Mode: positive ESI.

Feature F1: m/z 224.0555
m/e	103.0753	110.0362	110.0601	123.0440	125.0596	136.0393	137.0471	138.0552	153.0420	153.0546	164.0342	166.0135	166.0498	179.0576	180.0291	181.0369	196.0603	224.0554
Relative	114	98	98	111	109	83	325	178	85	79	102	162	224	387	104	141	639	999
label	-	C6H6O2+•	C6H8NO+	C7H7O2+	C7H9O2+ loss of C3HNO3	C7H6NO2+ loss of C3H4O3	C7H7NO2+•	C7H8NO2+ loss of C3H2O3	C7H7NO3+•	C8H9O3+ loss of C2HNO2	C8H6NO3+ loss of C2H4O2	C7H4NO4+ loss of C3H6O	C8H8NO3+ loss of C2H2O2	C9H9NO3+•	C8H6NO4+ loss of C2H4O	C8H7NO4+•	C9H10NO4+ loss of CO	C10H10NO5+ (precursor)
What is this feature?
Ion formula C10H10NO5+; adduct and structure open. May be an in-source fragment. RT = 2.1 min

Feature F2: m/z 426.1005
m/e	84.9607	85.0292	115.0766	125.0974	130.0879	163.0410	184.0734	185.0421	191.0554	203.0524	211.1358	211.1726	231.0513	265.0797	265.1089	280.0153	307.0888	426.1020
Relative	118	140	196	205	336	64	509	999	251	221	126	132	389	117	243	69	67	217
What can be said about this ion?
Unknown. RT = 2.1 min

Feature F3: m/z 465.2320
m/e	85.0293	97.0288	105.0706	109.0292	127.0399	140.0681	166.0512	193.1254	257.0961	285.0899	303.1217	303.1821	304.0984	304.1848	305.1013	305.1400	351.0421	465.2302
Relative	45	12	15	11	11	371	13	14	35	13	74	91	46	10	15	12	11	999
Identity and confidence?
No confident match or formula. RT = 2.1 min

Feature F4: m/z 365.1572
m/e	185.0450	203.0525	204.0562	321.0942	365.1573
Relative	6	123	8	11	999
label	C8H9O5+	C6H12NaO6+	-	C14H18NaO7+ loss of C3H8	C17H26NaO7+ (precursor)
What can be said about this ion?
Ion C17H26NaO7+, likely [M+Na]+ of C17H26O7; structure open. RT = 2.2 min.
Candidates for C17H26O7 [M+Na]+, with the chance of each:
0.27 CC(C)(CCc1ccc(O)cc1)OC1OC(CO)C(O)C(O)C1O
0.04 Jasmolone glucoside, CCC=CCC1=C(C)C(OC2OC(CO)C(O)C(O)C2O)CC1=O
0.69 other

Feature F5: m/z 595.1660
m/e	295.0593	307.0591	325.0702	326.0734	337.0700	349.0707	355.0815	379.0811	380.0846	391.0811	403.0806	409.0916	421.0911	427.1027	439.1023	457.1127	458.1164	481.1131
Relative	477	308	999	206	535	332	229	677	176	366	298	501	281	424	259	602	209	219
label	C17H11O5+	C18H11O5+	C18H13O6+	-	C19H13O6+	-	C19H15O7+	-	-	-	-	-	-	C22H19O9+	-	C23H21O10+	-	C25H21O10+
What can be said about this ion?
[M+H]+ of Vicenin 2 (C27H30O15); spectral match. O=c1cc(-c2ccc(O)cc2)oc2c(C3OC(CO)C(O)C(O)C3O)c(O)c(C3OC(CO)C(O)C(O)C3O)c(O)c12 The spectrum does not separate it from 5,7-dihydroxy-3-(4-hydroxyphenyl)-6,8-bis[3,4,5-trihydroxy-6-(hydroxymethyl)oxan-2-yl]chromen-4-one (O=c1c(-c2ccc(O)cc2)coc2c(C3OC(CO)C(O)C(O)C3O)c(O)c(C3OC(CO)C(O)C(O)C3O)c(O)c12). RT = 2.1 min

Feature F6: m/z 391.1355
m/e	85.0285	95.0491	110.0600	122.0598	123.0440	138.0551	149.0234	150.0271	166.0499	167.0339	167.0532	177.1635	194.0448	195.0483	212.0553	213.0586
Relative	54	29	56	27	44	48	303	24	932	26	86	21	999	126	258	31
label	C4H5O2+	-	C6H8NO+	-	C7H7O2+	C7H8NO2+	C8H5O3+	-	C8H8NO3+	-	-	-	C9H8NO4+	-	C9H10NO5+	-
What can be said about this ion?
[M+NH4]+ of C15H19NO10: DIMBOA + O-Hex, COc1ccc2c(c1)OC(OC1OC(CO)C(O)C(O)C1O)C(=O)N2O, or an isomer much like it. RT = 2.1 min.
Candidates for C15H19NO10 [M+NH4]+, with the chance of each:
0.90 DIMBOA + O-Hex, COc1ccc2c(c1)OC(OC1OC(CO)C(O)C(O)C1O)C(=O)N2O
0.10 other

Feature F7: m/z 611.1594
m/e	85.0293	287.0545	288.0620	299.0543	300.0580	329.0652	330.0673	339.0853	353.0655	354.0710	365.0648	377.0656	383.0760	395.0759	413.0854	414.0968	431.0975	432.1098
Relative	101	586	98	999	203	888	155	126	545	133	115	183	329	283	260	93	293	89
label	C4H5O2+	C15H11O6+	-	C16H11O6+	-	C17H13O7+	-	C19H15O6+	C19H13O7+	-	-	-	C20H15O8+	-	C21H17O9+	-	C21H19O10+	-
Identity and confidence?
Ion formula C27H31O16+; adduct and structure open. RT = 2.1 min

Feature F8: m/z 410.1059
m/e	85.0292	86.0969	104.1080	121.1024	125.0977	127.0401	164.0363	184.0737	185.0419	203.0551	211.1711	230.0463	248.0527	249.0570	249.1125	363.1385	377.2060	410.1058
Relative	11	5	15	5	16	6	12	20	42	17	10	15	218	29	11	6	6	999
label	C4H5O2+	-	C5H14NO+	-	-	-	-	C10H11NNaO+	C6H10NaO5+	C8H11O6+	-	-	C10H11NNaO5+	-	C14H17O4+	-	-	C16H21NNaO10+ (precursor)
Identity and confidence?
Ion C16H21NNaO10+, likely [M+Na]+ of C16H21NO10; structure open. RT = 2.2 min.
Candidates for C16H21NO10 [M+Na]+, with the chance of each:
0.42 COc1ccc2c(c1OC)OC(OC1OC(CO)C(O)C(O)C1O)C(=O)N2
0.03 CON1C(=O)C(OC2OC(CO)C(O)C(O)C2O)Oc2cc(CO)ccc21
0.55 other

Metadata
Sample origin: Zea mays with Bacillus subtilis
Acquired on: Q-Exactive
Study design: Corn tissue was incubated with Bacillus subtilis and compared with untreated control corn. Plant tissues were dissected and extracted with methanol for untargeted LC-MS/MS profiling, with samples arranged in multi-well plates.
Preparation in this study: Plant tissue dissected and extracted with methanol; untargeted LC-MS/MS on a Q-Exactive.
Extract: methanol
Treatment: Bacillus subtilis inoculation
Material: corn plant tissue
Study: Corn-Bacillus Interaction V
